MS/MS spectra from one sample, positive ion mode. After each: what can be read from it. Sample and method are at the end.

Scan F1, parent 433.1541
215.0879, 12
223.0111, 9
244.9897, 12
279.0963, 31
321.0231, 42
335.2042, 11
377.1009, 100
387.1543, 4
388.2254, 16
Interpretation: Unknown. Retention time: 9.5 min.

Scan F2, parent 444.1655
128.9538, 8
149.0228, 6 [C8H5O3+]
193.0498, 36 [C10H9O4+]
217.0863, 13 [C13H13O3+]
261.1132, 4 [C15H17O4+]
341.0659, 22 [C18H13O7+]
359.0764, 15 [C18H15O8+ loss of C5H11N]
427.1393, 100 [C23H23O8+ loss of NH3]
Interpretation: Likely formula C23H22O8 ([M+NH4]+, ion C23H26NO8+). Retention time: 9.9 min.
Candidates for C23H22O8 [M+NH4]+, with the chance of each: 0.10 O=C1OCCCCCOC(=O)c2ccc(cc2)C(=O)OCCOC(=O)c2ccc1cc2 (in silico); 0.07 CC1(C)COC(=O)c2ccc(cc2)C(=O)OCCOC(=O)c2ccc(cc2)C(=O)OC1 (in silico); 0.83 other

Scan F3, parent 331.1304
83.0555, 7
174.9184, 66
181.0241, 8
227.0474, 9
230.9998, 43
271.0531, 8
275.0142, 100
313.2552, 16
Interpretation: No confident match or formula. Retention time: 10.0 min.

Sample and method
Species: Homo sapiens
Acquired on: LTQ Orbitrap Velos
Method: lipidomics, positive mode
Material: Calu-3 2B4 cells
Time: 18 hours
Treatment: mock infection
Data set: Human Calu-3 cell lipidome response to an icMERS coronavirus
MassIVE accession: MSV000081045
